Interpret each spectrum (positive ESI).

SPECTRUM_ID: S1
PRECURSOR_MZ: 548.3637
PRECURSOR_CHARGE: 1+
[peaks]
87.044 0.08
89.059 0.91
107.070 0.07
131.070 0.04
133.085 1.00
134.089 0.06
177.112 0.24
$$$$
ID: Peaks explained: 177.112 C8H17O4+, 133.085 C6H13O3+, 89.059 C4H9O2+. Ion C24H54NO12+, likely [M+NH4]+ of C24H50O12; structure open. Likely class: Organooxygen compounds. (p = 0.95). RT = 3.9 min.
Chance of each structure for C24H50O12 [M+NH4]+: CCOCCOCCOCCOCCOCCOCCOCCOCCOCCOCCOCCO (in silico), p=0.13 | none of these, p=0.87

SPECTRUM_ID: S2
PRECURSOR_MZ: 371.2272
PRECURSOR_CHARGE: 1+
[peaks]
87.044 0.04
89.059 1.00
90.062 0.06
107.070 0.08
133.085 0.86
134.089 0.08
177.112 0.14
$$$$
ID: The ion is C16H35O9+. Likely class: Organooxygen compounds. (p = 0.99). RT = 3.2 min

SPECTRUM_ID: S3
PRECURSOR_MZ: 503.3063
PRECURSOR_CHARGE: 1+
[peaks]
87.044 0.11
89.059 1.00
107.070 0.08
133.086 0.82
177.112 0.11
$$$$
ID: Fragments: 177.112 C8H17O4+, 133.086 C6H13O3+, 89.059 C4H9O2+. [M+H]+, C22H46O12, OCCOCCOCCOCCOCCOCCOCCOCCOCCOCCOCCO, undecaethylene glycol [level 2]. RT = 3.9 min

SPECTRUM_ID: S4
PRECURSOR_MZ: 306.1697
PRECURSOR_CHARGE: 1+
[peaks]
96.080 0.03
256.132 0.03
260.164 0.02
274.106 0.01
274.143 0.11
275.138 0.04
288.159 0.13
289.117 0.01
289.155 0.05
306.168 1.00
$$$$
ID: Fragment formulas: 288.159 C17H22NO3+, 274.143 C16H20NO3+. Ion C17H24NO4+, likely [M+H]+ of C17H23NO4; structure open. (p = 0.91). RT = 3.2 min.
Chance of each structure for C17H23NO4 [M+H]+: COC1CC=C2CCN3CCCC4(O)COC(=O)C=C4C23C1, p=0.21 | COC1CC=C2CCN3CCCC4(CO)OC(=O)C=C4C23C1, p=0.06 | CCC1=CC2CC3(OC(=O)C=C13)C1CCC(C(OC)OC)N21, p=0.04 | COC(=O)CCC1CC2=CC(=O)OC23CC1N1CCCCC13 (in silico), p=0.03 | none of these, p=0.66

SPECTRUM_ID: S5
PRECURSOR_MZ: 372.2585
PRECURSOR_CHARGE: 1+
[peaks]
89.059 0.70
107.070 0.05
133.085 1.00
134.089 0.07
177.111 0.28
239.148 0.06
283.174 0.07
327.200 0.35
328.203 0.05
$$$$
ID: Main product ions: 327.200 C14H31O8+, 177.111 C8H17O4+, 133.085 C6H13O3+, 89.059 C4H9O2+. Ion C16H38NO8+, likely [M+NH4]+ of C16H34O8; structure open. Likely class: Organooxygen compounds. (p = 0.94). RT = 2.9 min.
Chance of each structure for C16H34O8 [M+NH4]+: CCOCCOCCOCCOCCOCCOCCOCCO, p=0.20 | none of these, p=0.80

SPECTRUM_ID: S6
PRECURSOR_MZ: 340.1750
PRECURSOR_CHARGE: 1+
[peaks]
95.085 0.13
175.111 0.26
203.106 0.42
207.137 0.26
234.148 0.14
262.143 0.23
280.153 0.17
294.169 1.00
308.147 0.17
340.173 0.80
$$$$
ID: Fragments: 294.169 C16H24NO4+, 207.137 C13H19O2+, 203.106 C13H15O2+. Ion C17H26NO6+, likely [M+H]+ of C17H25NO6; structure open. (p = 0.97). RT = 4.5 min

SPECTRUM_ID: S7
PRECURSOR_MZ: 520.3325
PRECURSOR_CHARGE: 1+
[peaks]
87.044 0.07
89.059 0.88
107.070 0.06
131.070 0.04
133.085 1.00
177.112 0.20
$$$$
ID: Peaks explained: 133.085 C6H13O3+, 89.059 C4H9O2+. Level 2: undecaethylene glycol | C22H46O12 | [M+NH4]+ | O(CCOCCO)CCOCCOCCOCCOCCOCCOCCOCCOCCO. Belongs to Organooxygen compounds. RT = 3.9 min

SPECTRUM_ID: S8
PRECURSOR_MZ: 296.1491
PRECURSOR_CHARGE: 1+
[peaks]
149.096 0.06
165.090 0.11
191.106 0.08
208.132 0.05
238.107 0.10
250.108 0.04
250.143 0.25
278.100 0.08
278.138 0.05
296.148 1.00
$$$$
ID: Fragments: 250.143 C14H20NO3+, 238.107 C12H16NO4+, 165.090 C10H13O2+. Ion C15H22NO5+, likely [M+H]+ of C15H21NO5; structure open. (p = 0.86). RT = 2.8 min

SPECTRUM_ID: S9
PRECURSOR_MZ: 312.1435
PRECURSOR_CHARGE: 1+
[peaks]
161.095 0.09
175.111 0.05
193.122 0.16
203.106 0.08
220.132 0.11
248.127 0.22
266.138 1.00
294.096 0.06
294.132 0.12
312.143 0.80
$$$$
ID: Main product ions: 266.138 C14H20NO4+, 248.127 C14H18NO3+, 193.122 C12H17O2+. Neutral formula C15H21NO6 ([M+H]+); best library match 3-Pyrrolidineacetic acid, 2-carboxy-4-[(1Z,3E,5R)-5-carboxy-1-methyl-1,3-hexadien-1-yl]-, (2S,3S,4S)-, SMILES CC(=CC=CC(C)C(=O)O)C1CNC(C(=O)O)C1CC(=O)O. Isomers are not excluded. Belongs to Organic acids and derivatives / Carboxylic acids and derivatives. RT = 2.8 min

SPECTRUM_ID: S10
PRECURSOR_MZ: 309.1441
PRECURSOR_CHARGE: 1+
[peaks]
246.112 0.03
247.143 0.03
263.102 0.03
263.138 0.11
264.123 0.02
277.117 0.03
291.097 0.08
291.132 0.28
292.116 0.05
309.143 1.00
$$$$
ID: Peaks explained: 292.116 C15H18NO5+, 291.132 C15H19N2O4+, 277.117 C14H17N2O4+, 263.138 C14H19N2O3+. The ion is C15H21N2O5+. (p = 1.00). RT = 2.6 min

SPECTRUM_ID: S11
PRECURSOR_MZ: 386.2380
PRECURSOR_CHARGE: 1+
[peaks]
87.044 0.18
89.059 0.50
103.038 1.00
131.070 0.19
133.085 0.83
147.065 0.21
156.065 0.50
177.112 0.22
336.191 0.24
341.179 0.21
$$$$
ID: Peaks explained: 341.179 C14H29O9+, 177.112 C8H17O4+, 156.065 C7H10NO3+, 133.085 C6H13O3+, 103.038 C4H7O3+, 89.059 C4H9O2+. The ion is C16H36NO9+. (p = 0.94). RT = 3.0 min

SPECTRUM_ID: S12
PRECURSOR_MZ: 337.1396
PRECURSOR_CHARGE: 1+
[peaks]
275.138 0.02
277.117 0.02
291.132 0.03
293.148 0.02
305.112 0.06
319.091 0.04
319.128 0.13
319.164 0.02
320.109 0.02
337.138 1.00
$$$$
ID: Peaks explained: 319.128 C16H19N2O5+, 305.112 C15H17N2O5+, 293.148 C15H21N2O4+, 291.132 C15H19N2O4+, 277.117 C14H17N2O4+, 275.138 C15H19N2O3+. Tentative composition C16H21N2O6+. (p = 0.85). RT = 2.5 min

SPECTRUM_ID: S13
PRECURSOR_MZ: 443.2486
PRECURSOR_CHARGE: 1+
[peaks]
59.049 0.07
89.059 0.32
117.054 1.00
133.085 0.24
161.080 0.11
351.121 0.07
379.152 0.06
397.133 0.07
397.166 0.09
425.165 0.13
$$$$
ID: Assigned ions: 161.080 C7H13O4+, 133.085 C6H13O3+, 117.054 C5H9O3+, 89.059 C4H9O2+, 59.049 C3H7O+. Ion C19H39O11+, likely [M+H]+ of C19H38O11; structure open. (p = 0.94). RT = 4.1 min.
Chance of each structure for C19H38O11 [M+H]+: COC(=O)COCCOCCOCCOCCOCCOCCOCCOCCO, p=0.35 | O=C(O)CCOCCOCCOCCOCCOCCOCCOCCOCCO, p=0.16 | none of these, p=0.49

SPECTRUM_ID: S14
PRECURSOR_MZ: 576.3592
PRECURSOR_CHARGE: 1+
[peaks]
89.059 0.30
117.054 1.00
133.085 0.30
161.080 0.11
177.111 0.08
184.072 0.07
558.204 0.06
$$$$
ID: Assigned ions: 177.111 C8H17O4+, 161.080 C7H13O4+, 133.085 C6H13O3+, 117.054 C5H9O3+, 89.059 C4H9O2+. Ion C25H54NO13+, likely [M+NH4]+ of C25H50O13; structure open. Likely class: Carboxylic acids and derivatives. (p = 0.98). RT = 4.5 min.
Chance of each structure for C25H50O13 [M+NH4]+: CCOCCOCCOCCOCCOCCOCCOCCOCCOCCOCCOCC(=O)OC, p=0.29 | CCOC(=O)CCOCCOCCOCCOCCOCCOCCOCCOCCOCCOCCO, p=0.06 | none of these, p=0.65

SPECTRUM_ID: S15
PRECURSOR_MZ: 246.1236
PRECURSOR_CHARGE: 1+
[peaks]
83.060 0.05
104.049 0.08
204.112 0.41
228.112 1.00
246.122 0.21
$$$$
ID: Fragments: 228.112 C13H14N3O+, 204.112 C11H14N3O+, 104.049 C7H6N+. [M+H]+ of 4-Acetamidoantipyrine (C13H15N3O2); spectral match. N(C(C)=O)c1c(C)n(C)n(-c2ccccc2)c1=O No standard was run, so an isomer is possible. Compound class: Organoheterocyclic compounds > Azoles. RT = 3.0 min

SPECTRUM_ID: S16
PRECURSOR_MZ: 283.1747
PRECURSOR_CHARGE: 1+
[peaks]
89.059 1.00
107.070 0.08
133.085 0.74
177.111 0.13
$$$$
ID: C12H26O7, seen as [M+H]+. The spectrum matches Hexaethylene glycol, OCCOCCOCCOCCOCCOCCO (MSI level 2). RT = 2.6 min

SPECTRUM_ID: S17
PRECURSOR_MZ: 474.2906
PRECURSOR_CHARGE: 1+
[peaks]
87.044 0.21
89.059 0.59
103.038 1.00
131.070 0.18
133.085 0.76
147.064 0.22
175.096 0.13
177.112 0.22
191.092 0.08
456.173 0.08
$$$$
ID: Ion C20H44NO11+, likely [M+NH4]+ of C20H40O11; structure open. (p = 0.96). RT = 3.5 min.
Chance of each structure for C20H40O11 [M+NH4]+: CCOC(=O)COCCOCCOCCOCCOCCOCCOCCOCCO (in silico), p=0.19 | none of these, p=0.81

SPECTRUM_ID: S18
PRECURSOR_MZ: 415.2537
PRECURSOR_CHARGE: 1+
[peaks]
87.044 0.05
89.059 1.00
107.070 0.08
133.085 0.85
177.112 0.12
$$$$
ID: Fragment formulas: 133.085 C6H13O3+, 89.059 C4H9O2+. Tentative: Nonaethylene glycol (C18H38O10, [M+H]+), OCCOCCOCCOCCOCCOCCOCCOCCOCCO, or a close isomer. Class: Organooxygen compounds. RT = 3.5 min

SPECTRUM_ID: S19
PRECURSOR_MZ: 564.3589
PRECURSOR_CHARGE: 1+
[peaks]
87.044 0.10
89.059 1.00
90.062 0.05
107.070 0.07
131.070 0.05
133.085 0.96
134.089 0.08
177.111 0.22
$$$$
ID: Peaks explained: 177.111 C8H17O4+, 133.085 C6H13O3+, 131.070 C6H11O3+, 89.059 C4H9O2+, 87.044 C4H7O2+. Tentative: dodecaethylene glycol (C24H50O13, [M+NH4]+), OCCOCCOCCOCCOCCOCCOCCOCCOCCOCCOCCOCCO, or a close isomer. RT = 4.0 min

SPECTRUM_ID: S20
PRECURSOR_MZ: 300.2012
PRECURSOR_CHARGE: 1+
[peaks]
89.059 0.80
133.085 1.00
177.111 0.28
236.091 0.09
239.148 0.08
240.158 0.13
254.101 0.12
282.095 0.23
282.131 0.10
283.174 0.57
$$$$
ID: Peaks explained: 283.174 C12H27O7+, 133.085 C6H13O3+, 89.059 C4H9O2+. Best structure, with high confidence: Hexaethylene glycol, OCCOCCOCCOCCOCCOCCO (C12H26O7, [M+NH4]+). Likely class: Organooxygen compounds. (p = 0.91). RT = 2.6 min.
Chance of each structure for C12H26O7 [M+NH4]+: Hexaethylene glycol, OCCOCCOCCOCCOCCOCCO, p=0.91 | none of these, p=0.09

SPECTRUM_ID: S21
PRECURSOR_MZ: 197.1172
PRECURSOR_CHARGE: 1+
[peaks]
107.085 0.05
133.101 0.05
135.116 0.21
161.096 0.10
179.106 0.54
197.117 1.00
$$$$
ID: Fragments: 179.106 C11H15O2+, 161.096 C11H13O+, 135.116 C10H15+, 133.101 C10H13+. Putatively Loliolide (C11H16O3, [M+H]+): CC1(C)CC(O)CC2(C)OC(=O)C=C12. Belongs to Organoheterocyclic compounds / Benzofurans. RT = 4.3 min

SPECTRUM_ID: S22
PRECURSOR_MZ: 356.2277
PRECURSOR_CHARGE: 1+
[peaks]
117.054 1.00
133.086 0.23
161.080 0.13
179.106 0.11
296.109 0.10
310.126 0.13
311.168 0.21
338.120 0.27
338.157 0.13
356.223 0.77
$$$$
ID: Fragment formulas: 133.086 C6H13O3+, 117.054 C5H9O3+. Ion C15H34NO8+, likely [M+NH4]+ of C15H30O8; structure open. (p = 0.92). RT = 3.4 min.
Chance of each structure for C15H30O8 [M+NH4]+: CCOCCOCCOCCOCCOCCOCC(=O)OC, p=0.10 | CCOC(=O)CCOCCOCCOCCOCCOCCO, p=0.03 | none of these, p=0.87

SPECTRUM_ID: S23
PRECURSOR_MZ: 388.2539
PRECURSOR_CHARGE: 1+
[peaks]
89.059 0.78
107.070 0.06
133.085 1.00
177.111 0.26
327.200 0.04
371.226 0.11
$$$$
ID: Peaks explained: 371.226 C16H35O9+, 177.111 C8H17O4+, 133.085 C6H13O3+, 89.059 C4H9O2+. Best structure, with high confidence: Octaethylene glycol, OCCOCCOCCOCCOCCOCCOCCOCCO (C16H34O9, [M+NH4]+). Likely class: Organooxygen compounds. (p = 0.90). RT = 3.2 min.
Chance of each structure for C16H34O9 [M+NH4]+: Octaethylene glycol, OCCOCCOCCOCCOCCOCCOCCOCCO, p=0.90 | none of these, p=0.10

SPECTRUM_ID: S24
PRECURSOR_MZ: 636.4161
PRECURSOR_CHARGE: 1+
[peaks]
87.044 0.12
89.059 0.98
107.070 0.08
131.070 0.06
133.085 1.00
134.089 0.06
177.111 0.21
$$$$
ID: Main product ions: 177.111 C8H17O4+, 133.085 C6H13O3+, 89.059 C4H9O2+. Ion C28H62NO14+, likely [M+NH4]+ of C28H58O14; structure open. Likely class: Organooxygen compounds. (p = 0.94). RT = 4.2 min.
Chance of each structure for C28H58O14 [M+NH4]+: CCOCCOCCOCCOCCOCCOCCOCCOCCOCCOCCOCCOCCOCCO, p=0.19 | OCCOCCOCCOCCOCCOCCOCCCCOCCOCCOCCOCCOCCOCCO (in silico), p=0.13 | none of these, p=0.68

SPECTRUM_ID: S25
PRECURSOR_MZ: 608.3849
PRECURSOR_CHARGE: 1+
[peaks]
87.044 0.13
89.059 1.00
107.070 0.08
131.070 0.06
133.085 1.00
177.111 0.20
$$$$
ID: Peaks explained: 177.111 C8H17O4+, 133.085 C6H13O3+, 89.059 C4H9O2+, 87.044 C4H7O2+. Level 3: C26H54O14 | [M+NH4]+ | HO-PEG13-OH or isomer | OCCOCCOCCOCCOCCOCCOCCOCCOCCOCCOCCOCCOCCO. RT = 4.2 min

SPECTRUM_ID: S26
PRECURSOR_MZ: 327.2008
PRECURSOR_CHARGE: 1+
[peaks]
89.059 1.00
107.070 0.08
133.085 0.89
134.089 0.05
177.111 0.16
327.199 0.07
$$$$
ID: Assigned ions: 177.111 C8H17O4+, 133.085 C6H13O3+, 107.070 C4H11O3+, 89.059 C4H9O2+. The ion is C14H31O8+. Likely class: Organooxygen compounds. (p = 1.00). RT = 2.9 min

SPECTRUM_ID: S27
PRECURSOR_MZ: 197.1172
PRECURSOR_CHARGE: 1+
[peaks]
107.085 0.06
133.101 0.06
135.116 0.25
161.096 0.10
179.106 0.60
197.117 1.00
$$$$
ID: Loliolide, C11H16O3, [M+H]+, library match (level 2). SMILES CC1(C)CC(O)CC2(C)OC(=O)C=C12. RT = 4.0 min

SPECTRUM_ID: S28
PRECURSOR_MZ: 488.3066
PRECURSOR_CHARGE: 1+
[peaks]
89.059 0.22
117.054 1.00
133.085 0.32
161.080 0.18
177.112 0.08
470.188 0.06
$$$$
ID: Fragments: 177.112 C8H17O4+, 161.080 C7H13O4+, 133.085 C6H13O3+, 117.054 C5H9O3+, 89.059 C4H9O2+. Ion C21H46NO11+, likely [M+NH4]+ of C21H42O11; structure open. Likely class: Carboxylic acids and derivatives. (p = 0.97). RT = 4.1 min.
Chance of each structure for C21H42O11 [M+NH4]+: CCOCCOCCOCCOCCOCCOCCOCCOCCOCC(=O)OC, p=0.40 | CCOC(=O)CCOCCOCCOCCOCCOCCOCCOCCOCCO, p=0.25 | none of these, p=0.35

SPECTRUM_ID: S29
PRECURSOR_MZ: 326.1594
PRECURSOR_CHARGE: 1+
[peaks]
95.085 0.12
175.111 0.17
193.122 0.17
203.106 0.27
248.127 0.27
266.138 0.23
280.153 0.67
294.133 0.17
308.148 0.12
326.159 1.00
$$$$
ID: Main product ions: 280.153 C15H22NO4+, 248.127 C14H18NO3+, 203.106 C13H15O2+. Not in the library, but it fragments like 3-Pyrrolidineacetic acid, 2-carboxy-4-[(1Z,3E,5R)-5-carboxy-1-methyl-1,3-hexadien-1-yl]-, (2S,3S,4S)- (CC(=CC=CC(C)C(=O)O)C1CNC(C(=O)O)C1CC(=O)O) offset by +14.0157 = +CH2. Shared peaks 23, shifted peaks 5. That gives C16H23NO6 ([M+H]+). The link is tentative. RT = 3.8 min

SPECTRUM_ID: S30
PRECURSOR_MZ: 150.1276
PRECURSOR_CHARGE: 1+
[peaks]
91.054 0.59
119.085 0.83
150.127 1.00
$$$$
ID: The ion is C10H16N+. Likely class: Benzene and substituted derivatives. (p = 1.00). RT = 2.7 min

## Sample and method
Source given for the study: environmental samples
MS platform: LTQ Orbitrap Elite
Material: seawater or river water
Method: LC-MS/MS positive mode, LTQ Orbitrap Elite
Extract: PPL solid-phase extraction
Latitude and longitude as deposited: 32.63 N, 117.14 W
Setting: surf zone
Study: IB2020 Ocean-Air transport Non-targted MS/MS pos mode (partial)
